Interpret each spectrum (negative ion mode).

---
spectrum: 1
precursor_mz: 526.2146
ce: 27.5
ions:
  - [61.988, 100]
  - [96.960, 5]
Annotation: Unassigned.

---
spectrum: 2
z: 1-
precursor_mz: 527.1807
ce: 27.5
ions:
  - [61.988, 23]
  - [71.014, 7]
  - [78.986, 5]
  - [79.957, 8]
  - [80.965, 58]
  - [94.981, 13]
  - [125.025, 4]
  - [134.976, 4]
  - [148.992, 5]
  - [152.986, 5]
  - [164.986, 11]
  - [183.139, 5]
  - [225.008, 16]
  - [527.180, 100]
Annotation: Ion formula C21H35O13S-; adduct and structure open.
Assigned peaks: 527.180 C21H35O13S- (precursor); 225.008 C6H9O7S-; 183.139 C11H19O2-; 164.986 C4H5O5S-; 152.986 C3H5O5S-; 148.992 C4H5O4S-; 134.976 C3H3O4S-; 125.025 C6H5O3-; 94.981 CH3O3S-; 80.965 HO3S-; 78.986 CH3O2S-; 71.014 C3H3O2-

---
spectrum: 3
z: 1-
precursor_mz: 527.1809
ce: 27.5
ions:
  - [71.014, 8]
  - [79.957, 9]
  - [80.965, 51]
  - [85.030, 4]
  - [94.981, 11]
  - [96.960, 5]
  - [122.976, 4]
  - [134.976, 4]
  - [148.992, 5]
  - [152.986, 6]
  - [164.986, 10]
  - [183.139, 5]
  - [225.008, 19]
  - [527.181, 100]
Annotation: Ion C21H35O13S-, likely [M-H]- of C21H36O13S; structure open.
Assigned peaks: 527.181 C21H35O13S- (precursor); 225.008 C6H9O7S-; 183.139 C11H19O2-; 164.986 C4H5O5S-; 152.986 C3H5O5S-; 148.992 C4H5O4S-; 134.976 C3H3O4S-; 122.976 C2H3O4S-; 96.960 HO4S-; 94.981 CH3O3S-; 85.030 C4H5O2-; 80.965 HO3S-; 71.014 C3H3O2-

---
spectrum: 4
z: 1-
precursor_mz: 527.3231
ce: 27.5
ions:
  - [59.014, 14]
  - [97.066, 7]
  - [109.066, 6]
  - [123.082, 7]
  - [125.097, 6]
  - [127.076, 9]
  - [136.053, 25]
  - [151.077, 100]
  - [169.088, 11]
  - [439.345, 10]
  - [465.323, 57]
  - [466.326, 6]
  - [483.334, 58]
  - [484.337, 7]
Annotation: Precursor ion composition C28H47O9-; no structure assigned.
Assigned peaks: 483.334 C27H47O7-; 465.323 C27H45O6-; 169.088 C9H13O3-; 151.077 C9H11O2-; 136.053 C8H8O2-•; 127.076 C7H11O2-; 125.097 C8H13O-; 123.082 C8H11O-; 109.066 C7H9O-; 97.066 C6H9O-; 59.014 C2H3O2-

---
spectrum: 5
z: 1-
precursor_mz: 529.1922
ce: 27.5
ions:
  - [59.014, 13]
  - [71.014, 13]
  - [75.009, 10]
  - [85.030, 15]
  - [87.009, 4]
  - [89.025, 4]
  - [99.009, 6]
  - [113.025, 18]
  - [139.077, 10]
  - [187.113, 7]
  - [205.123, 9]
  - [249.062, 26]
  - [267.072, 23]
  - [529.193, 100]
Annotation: Ion C24H33O13-, likely [M-H]- of C24H34O13; structure open. Likely class: Prenol lipids.
Assigned peaks: 529.193 C24H33O13- (precursor); 267.072 C9H15O9-; 249.062 C9H13O8-; 205.123 C13H17O2-; 187.113 C13H15O-; 139.077 C8H11O2-; 113.025 C5H5O3-; 99.009 C4H3O3-; 89.025 C3H5O3-; 87.009 C3H3O3-; 85.030 C4H5O2-; 75.009 C2H3O3-; 71.014 C3H3O2-; 59.014 C2H3O2-
Possible structures for C24H34O13 [M-H]- (probability): CC(C=CC1(O)C2(C)COC1(C)CC(=O)C2)=CC(=O)OCC(O)COC1OC(C(=O)O)C(O)C(O)C1O (in silico), p=0.11; none of these, p=0.89

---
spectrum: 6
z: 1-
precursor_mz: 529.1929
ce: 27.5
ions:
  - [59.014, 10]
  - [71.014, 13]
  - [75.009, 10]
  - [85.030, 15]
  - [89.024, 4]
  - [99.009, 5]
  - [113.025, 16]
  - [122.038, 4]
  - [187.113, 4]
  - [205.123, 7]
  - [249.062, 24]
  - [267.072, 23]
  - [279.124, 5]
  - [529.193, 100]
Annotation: Ion formula C24H33O13-; adduct and structure open. Likely class: Prenol lipids.
Assigned peaks: 529.193 C24H33O13- (precursor); 279.124 C15H19O5-; 267.072 C9H15O9-; 249.062 C9H13O8-; 205.123 C13H17O2-; 187.113 C13H15O-; 122.038 C7H6O2-•; 113.025 C5H5O3-; 99.009 C4H3O3-; 89.024 C3H5O3-; 85.030 C4H5O2-; 75.009 C2H3O3-; 71.014 C3H3O2-; 59.014 C2H3O2-

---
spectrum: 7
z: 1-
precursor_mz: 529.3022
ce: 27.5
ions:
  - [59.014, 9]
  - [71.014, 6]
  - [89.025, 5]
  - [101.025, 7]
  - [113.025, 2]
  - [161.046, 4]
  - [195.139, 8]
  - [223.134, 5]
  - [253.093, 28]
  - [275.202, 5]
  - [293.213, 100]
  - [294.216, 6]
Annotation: Ion formula C27H45O10-; adduct and structure open. Likely class: Fatty Acyls.
Assigned peaks: 293.213 C18H29O3-; 275.202 C18H27O2-; 253.093 C9H17O8-; 223.134 C13H19O3-; 195.139 C12H19O2-; 101.025 C4H5O3-; 89.025 C3H5O3-; 71.014 C3H3O2-; 59.014 C2H3O2-

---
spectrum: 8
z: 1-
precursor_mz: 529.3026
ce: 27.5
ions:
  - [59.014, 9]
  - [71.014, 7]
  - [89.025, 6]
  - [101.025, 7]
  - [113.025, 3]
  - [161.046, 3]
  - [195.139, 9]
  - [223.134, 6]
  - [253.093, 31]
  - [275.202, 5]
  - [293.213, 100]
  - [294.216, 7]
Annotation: Ion formula C27H45O10-; adduct and structure open. Likely class: Fatty Acyls.
Assigned peaks: 293.213 C18H29O3-; 275.202 C18H27O2-; 253.093 C9H17O8-; 223.134 C13H19O3-; 195.139 C12H19O2-; 101.025 C4H5O3-; 89.025 C3H5O3-; 71.014 C3H3O2-; 59.014 C2H3O2-

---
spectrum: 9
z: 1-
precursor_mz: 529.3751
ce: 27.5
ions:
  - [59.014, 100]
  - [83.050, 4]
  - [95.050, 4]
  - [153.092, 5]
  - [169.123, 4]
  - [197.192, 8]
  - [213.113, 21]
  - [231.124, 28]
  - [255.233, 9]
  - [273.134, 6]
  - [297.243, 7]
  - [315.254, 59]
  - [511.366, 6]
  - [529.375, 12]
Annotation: Ion formula C29H53O8-; adduct and structure open.
Assigned peaks: 529.375 C29H53O8- (precursor); 511.366 C29H51O7-; 315.254 C18H35O4-; 297.243 C18H33O3-; 273.134 C13H21O6-; 255.233 C16H31O2-; 231.124 C11H19O5-; 213.113 C11H17O4-; 197.192 C13H25O-; 169.123 C10H17O2-; 153.092 C9H13O2-; 59.014 C2H3O2-

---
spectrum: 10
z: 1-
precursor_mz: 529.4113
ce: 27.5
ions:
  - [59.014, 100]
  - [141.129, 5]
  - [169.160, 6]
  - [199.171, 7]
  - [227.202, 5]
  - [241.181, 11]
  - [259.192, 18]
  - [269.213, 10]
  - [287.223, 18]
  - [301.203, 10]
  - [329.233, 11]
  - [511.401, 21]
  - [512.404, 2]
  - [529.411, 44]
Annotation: Ion C30H57O7-, likely [M-H]- of C30H58O7; structure open.
Assigned peaks: 529.411 C30H57O7- (precursor); 511.401 C30H55O6-; 329.233 C18H33O5-; 301.203 C16H29O5-; 287.223 C16H31O4-; 269.213 C16H29O3-; 259.192 C14H27O4-; 241.181 C14H25O3-; 227.202 C14H27O2-; 199.171 C12H23O2-; 169.160 C11H21O-; 141.129 C9H17O-; 59.014 C2H3O2-

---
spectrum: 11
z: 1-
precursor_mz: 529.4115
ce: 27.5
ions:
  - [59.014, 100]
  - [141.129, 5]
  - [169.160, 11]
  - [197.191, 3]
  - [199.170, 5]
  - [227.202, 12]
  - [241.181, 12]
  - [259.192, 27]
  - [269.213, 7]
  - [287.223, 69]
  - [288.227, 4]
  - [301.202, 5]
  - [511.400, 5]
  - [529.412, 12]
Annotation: Ion C30H57O7-, likely [M-H]- of C30H58O7; structure open.
Assigned peaks: 529.412 C30H57O7- (precursor); 511.400 C30H55O6-; 301.202 C16H29O5-; 287.223 C16H31O4-; 269.213 C16H29O3-; 259.192 C14H27O4-; 241.181 C14H25O3-; 227.202 C14H27O2-; 199.170 C12H23O2-; 169.160 C11H21O-; 141.129 C9H17O-; 59.014 C2H3O2-

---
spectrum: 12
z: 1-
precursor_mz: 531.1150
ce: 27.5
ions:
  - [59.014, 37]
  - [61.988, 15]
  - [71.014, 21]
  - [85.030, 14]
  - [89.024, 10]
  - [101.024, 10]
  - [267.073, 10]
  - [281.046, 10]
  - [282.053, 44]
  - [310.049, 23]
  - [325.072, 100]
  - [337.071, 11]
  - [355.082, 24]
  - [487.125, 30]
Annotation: Ion formula C25H23O13-; adduct and structure open.
Assigned peaks: 487.125 C24H23O11-; 355.082 C19H15O7-; 337.071 C19H13O6-; 325.072 C18H13O6-; 310.049 C17H10O6-•; 282.053 C16H10O5-•; 281.046 C16H9O5-; 267.073 C9H15O9-; 101.024 C4H5O3-; 89.024 C3H5O3-; 85.030 C4H5O2-; 71.014 C3H3O2-; 59.014 C2H3O2-

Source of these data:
Organism listed for the study: Rhynchosia volubilis
MS platform: Q Exactive
Data set: Reference metabolome of Rhynchosia volubilis, several tissues, redundant spectra removed
